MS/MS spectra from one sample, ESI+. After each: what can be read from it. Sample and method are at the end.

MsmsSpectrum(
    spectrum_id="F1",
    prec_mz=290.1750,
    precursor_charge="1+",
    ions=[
    (69.070, 0.018),
    (81.070, 0.029),
    (82.065, 0.151, "C5H8N+"),
    (96.081, 0.061, "C6H10N+ (loss of C11H14O3)"),
    (98.096, 0.015),
    (151.076, 0.046, "C9H11O2+ (loss of C8H13NO)"),
    (177.091, 0.013),
    (189.091, 0.123, "C12H13O2+ (loss of C5H11NO)"),
    (203.107, 0.023),
    (205.086, 0.069, "C12H13O3+ (loss of C5H11N)"),
    (229.122, 0.032, "C15H17O2+ (loss of C2H7NO)"),
    (233.154, 0.018),
    (243.138, 0.018),
    (245.154, 0.013),
    (255.138, 0.039, "C17H19O2+ (loss of H2O + NH3)"),
    (261.148, 0.091, "C16H21O3+ (loss of CH3N)"),
    (262.152, 0.020),
    (272.165, 0.177, "C17H22NO2+ (loss of H2O)"),
    (273.148, 0.142, "C17H21O3+ (loss of NH3)"),
    (273.167, 0.030),
    (274.152, 0.031),
    (290.175, 1.000, "precursor")
]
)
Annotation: [M+H]+ of C17H23NO3; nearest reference COc1cc2c(cc1OC)C(=O)C(CC1CCNCC1)C2, or a close isomer. Belongs to Benzenoids / Indanes. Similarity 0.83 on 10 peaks. RT 2.6 min.

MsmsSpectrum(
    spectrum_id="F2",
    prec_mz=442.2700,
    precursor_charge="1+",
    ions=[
    (70.065, 0.056, "C4H8N+"),
    (72.081, 0.538, "C4H10N+"),
    (73.084, 0.023),
    (84.081, 0.033),
    (86.097, 0.082, "C5H12N+"),
    (107.049, 0.146, "C7H7O+"),
    (112.112, 0.048, "C7H14N+"),
    (138.055, 0.036),
    (149.060, 0.071, "C9H9O2+"),
    (178.087, 0.019),
    (180.102, 0.032),
    (205.134, 0.224, "C12H17N2O+"),
    (206.118, 1.000, "C12H16NO2+"),
    (207.121, 0.140),
    (220.133, 0.072, "C13H18NO2+"),
    (223.144, 0.024),
    (276.207, 0.047, "C16H26N3O+ (loss of C9H10O3)"),
    (277.191, 0.055, "C16H25N2O2+ (loss of C9H11NO2)"),
    (294.218, 0.066, "C16H28N3O2+ (loss of C9H8O2)"),
    (319.164, 0.024),
    (425.244, 0.057, "C25H33N2O4+ (loss of NH3)"),
    (442.270, 0.420, "precursor")
]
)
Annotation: Ion C25H36N3O4+, likely [M+H]+ of C25H35N3O4; structure open. Class: Phenols. RT 2.6 min.
Chance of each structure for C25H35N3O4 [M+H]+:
  NCCCCN(CCCNC(=O)CCc1ccc(O)cc1)C(=O)CCc1ccc(O)cc1 (in silico), p=0.17
  O=C(CCc1ccc(O)cc1)NCCCCNCCCNC(=O)CCc1ccc(O)cc1 (in silico), p=0.03
  something else, p=0.80

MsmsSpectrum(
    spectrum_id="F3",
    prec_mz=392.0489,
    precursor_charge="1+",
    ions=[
    (57.070, 0.098, "C4H9+"),
    (70.065, 0.044, "C4H8N+"),
    (71.086, 0.156, "C5H11+"),
    (72.081, 0.019),
    (84.081, 0.031),
    (86.097, 0.035),
    (91.888, 0.017),
    (91.890, 0.013),
    (116.071, 0.014),
    (120.081, 0.063, "C8H10N+"),
    (136.076, 0.025),
    (149.023, 1.000),
    (150.027, 0.122),
    (160.037, 0.070, "C7H7NNaO2+"),
    (167.034, 0.092),
    (175.087, 0.013),
    (184.043, 0.084, "C8H10NO2S+"),
    (192.009, 0.026),
    (234.124, 0.013),
    (319.110, 0.012),
    (352.036, 0.019),
    (392.049, 0.056, "precursor")
]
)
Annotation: Ion C15H13F2N3NaO4S+, likely [M+Na]+ of C15H13F2N3O4S; structure open. Class: Benzimidazoles. This ion alone may not settle the call. RT 2.7 min.

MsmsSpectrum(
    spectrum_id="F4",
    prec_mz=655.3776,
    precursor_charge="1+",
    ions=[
    (70.065, 0.938, "C4H8N+"),
    (84.045, 0.054, "C4H6NO+"),
    (86.097, 0.187, "C5H12N+"),
    (101.071, 0.102, "C4H9N2O+"),
    (115.087, 0.351, "C5H11N2O+"),
    (132.102, 0.066, "C6H14NO2+"),
    (141.066, 0.050, "C6H9N2O2+"),
    (158.092, 0.106, "C6H12N3O2+"),
    (186.088, 0.044, "C7H12N3O3+"),
    (198.124, 0.161, "C9H16N3O2+"),
    (224.103, 0.050, "C10H14N3O3+"),
    (226.119, 1.000, "C10H16N3O3+"),
    (227.122, 0.093),
    (259.136, 0.113),
    (283.140, 0.064, "C12H19N4O4+"),
    (311.131, 0.228, "C8H19N6O7+"),
    (312.135, 0.075),
    (313.127, 0.097),
    (339.203, 0.286, "C16H27N4O4+"),
    (340.206, 0.068),
    (470.297, 0.269, "C22H40N5O6+ (loss of C7H11N3O3)"),
    (471.300, 0.077)
]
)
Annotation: Ion C29H51N8O9+, likely [M+H]+ of C29H50N8O9; structure open. Class: Polypeptides. RT 2.7 min.

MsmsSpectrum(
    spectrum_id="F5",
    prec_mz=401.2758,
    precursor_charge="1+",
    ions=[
    (69.070, 0.042, "C5H9+"),
    (70.065, 0.097, "C4H8N+"),
    (72.081, 0.112, "C4H10N+"),
    (84.081, 0.065, "C5H10N+"),
    (86.097, 1.000, "C5H12N+"),
    (87.100, 0.041),
    (91.889, 0.034),
    (104.053, 0.033),
    (118.086, 0.024),
    (124.076, 0.040),
    (129.102, 0.060, "C6H13N2O+"),
    (132.102, 0.024),
    (133.065, 0.027),
    (136.076, 0.024),
    (137.060, 0.025),
    (143.118, 0.176, "C7H15N2O+"),
    (171.113, 0.058, "C8H15N2O2+"),
    (231.171, 0.130, "C11H23N2O3+ (loss of C8H14N2O2)"),
    (232.174, 0.022),
    (239.176, 0.022),
    (245.186, 0.028),
    (284.196, 0.026)
]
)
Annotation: Ion C19H37N4O5+, likely [M+H]+ of C19H36N4O5; structure open. RT 2.8 min.

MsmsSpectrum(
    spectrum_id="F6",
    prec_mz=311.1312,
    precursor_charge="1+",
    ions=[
    (89.060, 0.012),
    (120.081, 0.019),
    (243.104, 0.011),
    (258.128, 0.084),
    (259.136, 1.000, "C19H17N+•"),
    (260.139, 0.198),
    (261.142, 0.014),
    (267.081, 0.020),
    (279.081, 0.032),
    (280.087, 0.016),
    (282.104, 0.147, "C18H17ClN+ (loss of CH3N)"),
    (283.108, 0.035),
    (284.101, 0.038),
    (292.089, 0.013),
    (294.104, 0.255, "C19H17ClN+ (loss of NH3)"),
    (295.108, 0.062),
    (296.101, 0.065),
    (311.131, 0.339, "precursor")
]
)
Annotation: Ion formula C19H20ClN2+; adduct and structure open. Class: Benzazepines. RT 2.8 min.

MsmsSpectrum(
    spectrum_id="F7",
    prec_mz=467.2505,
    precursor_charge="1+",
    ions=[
    (70.065, 0.020),
    (74.060, 0.047, "C3H8NO+"),
    (86.096, 0.061, "C5H12N+"),
    (91.890, 0.014),
    (116.071, 0.027),
    (120.081, 1.000, "C8H10N+"),
    (121.084, 0.107),
    (127.039, 0.026),
    (127.051, 0.018),
    (132.102, 0.032),
    (143.082, 0.030),
    (161.092, 0.083, "C6H13N2O3+"),
    (163.039, 0.013),
    (171.076, 0.038),
    (189.087, 0.061, "C7H13N2O4+"),
    (207.113, 0.065, "C11H15N2O2+"),
    (235.108, 0.023),
    (246.124, 0.015),
    (279.170, 0.240, "C15H23N2O3+ (loss of C7H12N2O4)"),
    (280.174, 0.040),
    (318.145, 0.080, "C16H20N3O4+ (loss of C6H15NO3)"),
    (319.148, 0.015)
]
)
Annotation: Ion C22H35N4O7+, likely [M+H]+ of C22H34N4O7; structure open. Class: Polypeptides. RT 2.8 min.

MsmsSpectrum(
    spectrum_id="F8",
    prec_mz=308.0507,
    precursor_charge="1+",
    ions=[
    (111.026, 0.016, "C6H7S+ (loss of C9H8ClNO2)"),
    (125.016, 0.029, "C7H6Cl+ (loss of C8H9NO2S)"),
    (136.076, 0.022),
    (138.092, 0.055),
    (141.010, 0.021, "C7H6ClO+ (loss of C8H9NOS)"),
    (152.026, 0.322, "C8H7ClN+ (loss of C7H8O2S)"),
    (152.071, 0.027),
    (153.030, 0.028),
    (154.023, 0.053),
    (164.071, 0.171),
    (165.074, 0.034),
    (169.005, 0.169, "C8H6ClO2+ (loss of C7H9NS)"),
    (170.008, 0.015),
    (170.037, 0.172, "C8H9ClNO+ (loss of C7H6OS)"),
    (171.002, 0.026),
    (171.040, 0.019),
    (172.034, 0.037),
    (182.082, 0.042),
    (198.032, 1.000, "C9H9ClNO2+ (loss of C6H6S)"),
    (199.035, 0.105),
    (200.029, 0.201),
    (308.051, 0.207, "precursor")
]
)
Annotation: [M+H]+ of C15H14ClNO2S. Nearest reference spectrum Clopidogrel carboxylic acid, O=C(O)C(c1ccccc1Cl)N1CCc2sccc2C1; the fit is partial, so an isomer is as likely. Belongs to Carboxylic acids and derivatives. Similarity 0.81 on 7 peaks. RT 2.9 min.

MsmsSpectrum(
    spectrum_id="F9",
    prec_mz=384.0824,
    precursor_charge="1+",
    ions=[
    (65.039, 0.054),
    (92.049, 0.999, "C6H6N+"),
    (93.053, 0.061),
    (94.065, 0.039),
    (122.060, 0.785, "C7H8NO+"),
    (123.064, 0.060),
    (137.048, 0.054),
    (138.055, 0.172),
    (140.071, 0.318),
    (141.074, 0.023),
    (152.071, 1.000, "C8H10NO2+"),
    (153.074, 0.089),
    (154.032, 0.024),
    (170.081, 0.156),
    (181.041, 0.023),
    (184.043, 0.811, "C8H10NO2S+"),
    (185.047, 0.063),
    (186.039, 0.024),
    (201.048, 0.095),
    (350.094, 0.024),
    (351.102, 0.079),
    (384.082, 0.962, "precursor")
]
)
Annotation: Ion C16H16F2N3O4S+, likely [M+H]+ of C16H15F2N3O4S; structure open. Class: Benzimidazoles. RT 2.9 min.
Chance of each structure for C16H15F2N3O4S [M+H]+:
  COc1ccnc(CSn2cnc3c2CCC2=C3OC(F)(F)O2)c1OC, p=0.16
  COc1ccnc(CSc2nc3cc(OC(F)F)c(O)cc3[nH]2)c1OC (in silico), p=0.09
  Pantoprazole, COc1ccnc(CS(=O)c2nc3cc(OC(F)F)ccc3[nH]2)c1OC, p=0.04
  something else, p=0.71

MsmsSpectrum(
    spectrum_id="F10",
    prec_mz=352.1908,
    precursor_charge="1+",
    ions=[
    (91.054, 0.854, "C7H7+"),
    (92.058, 0.065),
    (96.081, 0.011, "C6H10N+"),
    (120.081, 0.020, "C8H10N+"),
    (123.044, 0.020, "C7H7O2+"),
    (161.060, 0.010, "C10H9O2+ (loss of C12H17NO)"),
    (164.071, 0.023),
    (172.112, 0.021, "C12H14N+ (loss of C10H12O3)"),
    (215.107, 0.073, "C14H15O2+ (loss of C8H11NO)"),
    (216.110, 0.013),
    (242.117, 0.014, "C15H16NO2+ (loss of C7H10O)"),
    (245.117, 0.019, "C15H17O3+ (loss of C7H9N)"),
    (260.128, 0.084, "C15H18NO3+ (loss of C7H8)"),
    (261.132, 0.017),
    (334.180, 0.038, "C22H24NO2+ (loss of H2O)"),
    (352.191, 1.000, "precursor")
]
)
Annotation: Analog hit: donepezil | COc1cc2c(cc1OC)C(=O)C(CC1CCN(Cc3ccccc3)CC1)C2 | [M+H]+ | delta -28.0313 | -C2H4. So [M+H]+ of C22H25NO3. The link is tentative. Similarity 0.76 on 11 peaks. RT 2.9 min.

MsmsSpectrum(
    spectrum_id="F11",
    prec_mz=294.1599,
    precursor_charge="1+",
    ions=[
    (59.050, 0.078),
    (81.034, 0.015),
    (84.081, 0.021),
    (86.097, 0.023),
    (90.977, 0.017),
    (91.889, 0.026),
    (111.117, 0.013),
    (117.091, 0.017),
    (120.081, 0.021),
    (124.076, 0.033),
    (132.081, 0.017),
    (152.107, 0.058),
    (166.087, 0.016),
    (170.097, 0.474, "C12H12N+ (loss of C6H8N2O)"),
    (171.100, 0.052),
    (180.102, 0.019),
    (181.024, 0.019),
    (184.112, 0.275, "C13H14N+ (loss of C5H6N2O)"),
    (185.116, 0.033),
    (212.107, 0.242, "C14H14NO+ (loss of C4H6N2)"),
    (213.111, 0.032),
    (294.160, 1.000, "precursor")
]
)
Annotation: [M+H]+ of C18H19N3O. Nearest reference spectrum ondansetron, Cc1nccn1CC1CCc2c(c3ccccc3n2C)C1=O; the fit is partial, so an isomer is as likely. Compound class: Organoheterocyclic compounds > Indoles and derivatives. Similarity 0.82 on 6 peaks. RT 2.9 min.

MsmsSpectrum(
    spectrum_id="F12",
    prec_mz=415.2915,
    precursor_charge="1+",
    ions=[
    (69.070, 0.022),
    (70.065, 0.036),
    (71.086, 0.014),
    (75.056, 0.034),
    (86.097, 1.000, "C5H12N+"),
    (87.044, 0.022),
    (87.100, 0.057),
    (89.060, 0.048),
    (91.054, 0.032),
    (91.888, 0.015),
    (124.076, 0.020),
    (132.102, 0.018),
    (133.086, 0.022),
    (143.118, 0.251, "C7H15N2O+"),
    (144.122, 0.014),
    (147.066, 0.015),
    (171.113, 0.088, "C8H15N2O2+"),
    (199.181, 0.015),
    (239.175, 0.018),
    (245.186, 0.135, "C12H25N2O3+ (loss of C8H14N2O2)"),
    (246.189, 0.017),
    (284.197, 0.057, "C14H26N3O3+ (loss of C6H13NO2)")
]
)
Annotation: Ion C20H39N4O5+, likely [M+H]+ of C20H38N4O5; structure open. Class: Polypeptides. RT 3.0 min.
